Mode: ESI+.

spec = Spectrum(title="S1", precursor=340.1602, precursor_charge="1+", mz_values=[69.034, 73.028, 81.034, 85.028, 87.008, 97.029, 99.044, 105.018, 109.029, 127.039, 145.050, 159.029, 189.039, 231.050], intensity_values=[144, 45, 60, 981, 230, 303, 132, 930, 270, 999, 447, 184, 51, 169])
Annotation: Ion C13H26NO9+, likely [M+NH4]+ of C13H22O9; structure open. RT = 4.4 min.
Structure candidates for C13H22O9 [M+NH4]+, most likely first: CCCCOC1OC(COC(=O)CC(=O)O)C(O)C(O)C1O (in silico) (11%) | CC(C)COC1OC(COC(=O)CC(=O)O)C(O)C(O)C1O (in silico) (3%) | none of these (86%)
Peaks: 69.034: C4H5O+ | 73.028: C3H5O2+ | 81.034: C5H5O+ | 85.028: C4H5O2+ | 87.008: C3H3O3+ | 97.029: C5H5O2+ | 99.044: C5H7O2+ | 105.018: C3H5O4+ | 109.029: C6H5O2+ | 127.039: C6H7O3+ | 145.050: C6H9O4+ | 159.029: C6H7O5+

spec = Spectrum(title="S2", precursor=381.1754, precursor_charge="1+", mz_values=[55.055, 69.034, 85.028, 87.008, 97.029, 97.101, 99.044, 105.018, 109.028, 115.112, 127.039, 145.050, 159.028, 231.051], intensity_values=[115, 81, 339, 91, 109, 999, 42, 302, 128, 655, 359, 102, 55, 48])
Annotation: Ion C16H29O10+, likely [M+H]+ of C16H28O10; structure open. Likely class: Fatty Acyls. RT = 4.4 min.
Peaks: 55.055: C4H7+ | 69.034: C4H5O+ | 85.028: C4H5O2+ | 87.008: C3H3O3+ | 97.029: C5H5O2+ | 97.101: C7H13+ | 99.044: C5H7O2+ | 105.018: C3H5O4+ | 109.028: C6H5O2+ | 115.112: C7H15O+ | 127.039: C6H7O3+ | 145.050: C6H9O4+ | 159.028: C6H7O5+

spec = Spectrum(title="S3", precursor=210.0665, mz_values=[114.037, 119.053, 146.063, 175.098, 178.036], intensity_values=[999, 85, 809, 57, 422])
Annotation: No confident match or formula. RT = 4.5 min

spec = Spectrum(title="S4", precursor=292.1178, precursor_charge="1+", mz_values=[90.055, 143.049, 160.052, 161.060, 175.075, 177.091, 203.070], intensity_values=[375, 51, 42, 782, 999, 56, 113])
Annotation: Ion formula C15H18NO5+; adduct and structure open. Likely class: Carboxylic acids and derivatives. RT = 4.5 min.
Structure candidates for C15H17NO5 [M+H]+, most likely first: COc1cc(C=CC=CC(=O)NC(C)C(=O)O)ccc1O (in silico) (20%) | COc1cc2occc2cc1CCC(=O)NC(C)C(=O)O (in silico) (3%) | none of these (77%)
Peaks: 90.055: C3H8NO2+ | 143.049: C10H7O+ | 161.060: C10H9O2+ | 175.075: C11H11O2+ | 177.091: C11H13O2+ | 203.070: C12H11O3+ (loss of C3H7NO2)

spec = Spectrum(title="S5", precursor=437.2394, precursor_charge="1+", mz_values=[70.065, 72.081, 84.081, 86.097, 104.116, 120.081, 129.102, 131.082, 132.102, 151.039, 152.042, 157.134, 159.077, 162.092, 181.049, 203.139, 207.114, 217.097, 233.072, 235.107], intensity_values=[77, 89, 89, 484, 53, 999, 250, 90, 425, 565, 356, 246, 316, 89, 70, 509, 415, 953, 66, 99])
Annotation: Ion C21H33N4O6+, likely [M+H]+ of C21H32N4O6; structure open. RT = 4.5 min.
Peaks: 70.065: C4H8N+ | 72.081: C4H10N+ | 84.081: C5H10N+ | 86.097: C5H12N+ | 120.081: C8H10N+ | 129.102: C6H13N2O+ | 131.082: C5H11N2O2+ | 132.102: C6H14NO2+ | 151.039: C8H7O3+ | 157.134: C8H17N2O+ | 159.077: C6H11N2O3+ | 162.092: C10H12NO+ | 181.049: C9H9O4+ | 203.139: C9H19N2O3+ | 207.114: C11H15N2O2+ | 217.097: C12H13N2O2+ | 233.072: C15H9N2O+ | 235.107: C12H15N2O3+

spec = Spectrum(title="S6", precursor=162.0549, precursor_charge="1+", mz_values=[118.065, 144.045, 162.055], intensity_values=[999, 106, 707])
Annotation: [M+H]+, C9H7NO2, O=C(O)c1c[nH]c2ccccc12, Indole-3-carboxylic acid [level 2]. RT = 4.5 min.
Peaks: 118.065: C8H8N+ (loss of CO2) | 144.045: C9H6NO+ (loss of H2O) | 162.055: C9H8NO2+ (precursor)

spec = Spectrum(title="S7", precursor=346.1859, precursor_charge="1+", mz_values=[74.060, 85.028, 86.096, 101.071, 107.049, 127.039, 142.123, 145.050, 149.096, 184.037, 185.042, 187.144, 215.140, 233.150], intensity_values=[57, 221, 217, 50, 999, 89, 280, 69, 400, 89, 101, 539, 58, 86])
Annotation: Ion formula C16H28NO7+; adduct and structure open. RT = 4.5 min.
Peaks: 85.028: C4H5O2+ | 107.049: C7H7O+ | 127.039: C6H7O3+ | 145.050: C6H9O4+ | 149.096: C10H13O+

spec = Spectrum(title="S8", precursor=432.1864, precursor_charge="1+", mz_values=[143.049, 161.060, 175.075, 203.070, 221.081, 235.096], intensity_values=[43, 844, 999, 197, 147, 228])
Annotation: Ion C19H30NO10+, likely [M+NH4]+ of C19H26O10; structure open. RT = 4.5 min.
Peaks: 143.049: C10H7O+ | 161.060: C10H9O2+ | 175.075: C11H11O2+ | 203.070: C12H11O3+ | 221.081: C12H13O4+ | 235.096: C13H15O4+

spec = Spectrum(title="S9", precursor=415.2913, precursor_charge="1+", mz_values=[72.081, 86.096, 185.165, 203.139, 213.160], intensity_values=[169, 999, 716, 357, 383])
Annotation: Ion C20H39N4O5+, likely [M+H]+ of C20H38N4O5; structure open. Likely class: Polypeptides. RT = 4.5 min.
Peaks: 72.081: C4H10N+ | 86.096: C5H12N+ | 185.165: C10H21N2O+ | 203.139: C9H19N2O3+ | 213.160: C11H21N2O2+

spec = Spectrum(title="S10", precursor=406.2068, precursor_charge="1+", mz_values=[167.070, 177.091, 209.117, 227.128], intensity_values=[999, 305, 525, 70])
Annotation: Ion C18H32NO9+, likely [M+NH4]+ of C18H28O9; structure open. RT = 4.5 min.
Peaks: 167.070: C9H11O3+ | 177.091: C11H13O2+ | 209.117: C12H17O3+ | 227.128: C12H19O4+

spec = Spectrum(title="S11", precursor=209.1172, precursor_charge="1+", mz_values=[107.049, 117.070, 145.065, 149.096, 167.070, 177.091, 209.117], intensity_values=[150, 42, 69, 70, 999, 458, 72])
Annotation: Ion formula C12H17O3+; adduct and structure open. Likely class: Phenols. May be an in-source fragment. RT = 4.5 min.
Peaks: 107.049: C7H7O+ | 117.070: C9H9+ (loss of C3H8O3) | 145.065: C10H9O+ (loss of C2H8O2) | 149.096: C10H13O+ (loss of C2H4O2) | 167.070: C9H11O3+ (loss of C3H6) | 177.091: C11H13O2+ (loss of CH4O) | 209.117: C12H17O3+ (precursor)

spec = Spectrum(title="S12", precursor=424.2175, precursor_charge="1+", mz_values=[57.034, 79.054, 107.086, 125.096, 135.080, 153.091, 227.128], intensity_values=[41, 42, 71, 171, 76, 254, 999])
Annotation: Ion C18H34NO10+, likely [M+NH4]+ of C18H30O10; structure open. RT = 4.6 min.
Peaks: 57.034: C3H5O+ | 79.054: C6H7+ | 107.086: C8H11+ | 125.096: C8H13O+ | 135.080: C9H11O+ | 153.091: C9H13O2+ | 227.128: C12H19O4+

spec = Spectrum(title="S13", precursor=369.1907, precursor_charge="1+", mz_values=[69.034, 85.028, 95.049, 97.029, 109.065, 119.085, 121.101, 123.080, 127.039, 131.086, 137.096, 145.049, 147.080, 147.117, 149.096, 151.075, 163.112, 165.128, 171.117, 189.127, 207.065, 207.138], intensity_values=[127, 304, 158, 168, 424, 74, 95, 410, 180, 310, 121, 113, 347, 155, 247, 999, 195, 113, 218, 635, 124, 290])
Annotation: Ion formula C19H29O7+; adduct and structure open. RT = 4.6 min.
Peaks: 69.034: C4H5O+ | 85.028: C4H5O2+ | 95.049: C6H7O+ | 97.029: C5H5O2+ | 109.065: C7H9O+ | 119.085: C9H11+ | 121.101: C9H13+ | 123.080: C8H11O+ | 127.039: C6H7O3+ | 131.086: C10H11+ | 137.096: C9H13O+ | 145.049: C6H9O4+ | 147.080: C10H11O+ | 147.117: C11H15+ | 149.096: C10H13O+ | 151.075: C9H11O2+ | 163.112: C11H15O+ | 165.128: C11H17O+ | 171.117: C13H15+ | 189.127: C13H17O+ | 207.065: C11H11O4+ | 207.138: C13H19O2+

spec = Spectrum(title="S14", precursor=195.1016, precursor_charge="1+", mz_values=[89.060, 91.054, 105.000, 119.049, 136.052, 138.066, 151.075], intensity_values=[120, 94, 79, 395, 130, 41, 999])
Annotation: Ion formula C11H15O3+; adduct and structure open. Likely class: Phenols. RT = 4.6 min.
Peaks: 91.054: C7H7+ | 119.049: C8H7O+ (loss of C3H8O2) | 136.052: C8H8O2+• | 151.075: C9H11O2+ (loss of C2H4O)

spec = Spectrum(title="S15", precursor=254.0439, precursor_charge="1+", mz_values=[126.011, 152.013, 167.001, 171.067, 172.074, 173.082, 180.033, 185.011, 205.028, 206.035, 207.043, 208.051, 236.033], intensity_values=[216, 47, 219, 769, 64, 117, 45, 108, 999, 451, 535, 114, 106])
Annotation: [M+H]+ of Imidacloprid-olefin (C9H8ClN5O2); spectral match. C(c1ccc(Cl)nc1)n1ccnc1N[N+](=O)[O-]. RT = 4.6 min.
Peaks: 126.011: C6H5ClN+ | 171.067: C9H7N4+ (loss of H2ClNO2) | 173.082: C9H9N4+ (loss of ClNO2) | 180.033: C8H7ClN3+ (loss of CH2N2O2) | 236.033: C9H7ClN5O+ (loss of H2O)

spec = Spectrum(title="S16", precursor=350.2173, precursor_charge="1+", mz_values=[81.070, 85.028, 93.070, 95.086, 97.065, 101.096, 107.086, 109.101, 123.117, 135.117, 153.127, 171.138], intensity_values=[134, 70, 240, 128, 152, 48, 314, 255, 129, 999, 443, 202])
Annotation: Ion C16H32NO7+, likely [M+NH4]+ of C16H28O7; structure open. RT = 4.6 min.
Peaks: 81.070: C6H9+ | 85.028: C4H5O2+ | 93.070: C7H9+ | 95.086: C7H11+ | 97.065: C6H9O+ | 101.096: C6H13O+ | 107.086: C8H11+ | 109.101: C8H13+ | 123.117: C9H15+ | 135.117: C10H15+ | 153.127: C10H17O+ | 171.138: C10H19O2+

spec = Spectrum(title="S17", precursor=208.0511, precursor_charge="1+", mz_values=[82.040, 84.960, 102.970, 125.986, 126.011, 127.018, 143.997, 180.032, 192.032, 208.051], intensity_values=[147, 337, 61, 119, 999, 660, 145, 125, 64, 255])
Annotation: No confident match or formula. RT = 4.6 min

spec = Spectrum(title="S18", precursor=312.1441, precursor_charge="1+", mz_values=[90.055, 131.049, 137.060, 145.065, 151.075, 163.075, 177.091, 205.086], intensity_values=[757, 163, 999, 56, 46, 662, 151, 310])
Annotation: Ion C15H22NO6+, likely [M+H]+ of C15H21NO6; structure open. Likely class: Carboxylic acids and derivatives. RT = 4.6 min.
Structure candidates for C15H21NO6 [M+H]+, most likely first: COc1cc(CCC(O)CC(=O)NC(C)C(=O)O)ccc1O (in silico) (13%) | none of these (87%)
Peaks: 90.055: C3H8NO2+ | 131.049: C9H7O+ | 137.060: C8H9O2+ | 145.065: C10H9O+ | 151.075: C9H11O2+ | 163.075: C10H11O2+ | 177.091: C11H13O2+ | 205.086: C12H13O3+

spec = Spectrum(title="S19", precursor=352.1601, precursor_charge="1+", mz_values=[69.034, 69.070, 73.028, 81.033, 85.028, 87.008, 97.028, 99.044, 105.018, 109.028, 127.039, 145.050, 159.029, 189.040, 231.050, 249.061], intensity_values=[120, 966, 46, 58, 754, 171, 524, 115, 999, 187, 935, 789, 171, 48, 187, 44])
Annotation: Ion C14H26NO9+, likely [M+NH4]+ of C14H22O9; structure open. RT = 4.6 min.
Structure candidates for C14H22O9 [M+NH4]+, most likely first: CC(C)=CCOC1OC(COC(=O)CC(=O)O)C(O)C(O)C1O (in silico) (10%) | C=CC(C)(C)OC1OC(COC(=O)CC(=O)O)C(O)C(O)C1O (in silico) (4%) | none of these (86%)
Peaks: 69.034: C4H5O+ | 69.070: C5H9+ | 73.028: C3H5O2+ | 81.033: C5H5O+ | 85.028: C4H5O2+ | 87.008: C3H3O3+ | 97.028: C5H5O2+ | 99.044: C5H7O2+ | 105.018: C3H5O4+ | 109.028: C6H5O2+ | 127.039: C6H7O3+ | 145.050: C6H9O4+ | 159.029: C6H7O5+ | 189.040: C7H9O6+ | 249.061: C9H13O8+

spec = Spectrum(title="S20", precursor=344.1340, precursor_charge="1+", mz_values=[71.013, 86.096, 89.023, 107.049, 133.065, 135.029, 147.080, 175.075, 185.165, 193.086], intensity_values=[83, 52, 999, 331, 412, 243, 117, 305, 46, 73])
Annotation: Best ion formula, uncertain: C15H22NO8+. RT = 4.6 min.
Peaks: 71.013: C3H3O2+ | 86.096: C5H12N+ | 89.023: C3H5O3+ | 107.049: C7H7O+ | 133.065: C9H9O+ | 135.029: C4H7O5+ | 147.080: C10H11O+ | 175.075: C11H11O2+ | 193.086: C11H13O3+

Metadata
Species: Arabidopsis thaliana
Instrument: Q Exactive
Run details: genotype: tt4-2 mutant expressing kava SPS1
Project: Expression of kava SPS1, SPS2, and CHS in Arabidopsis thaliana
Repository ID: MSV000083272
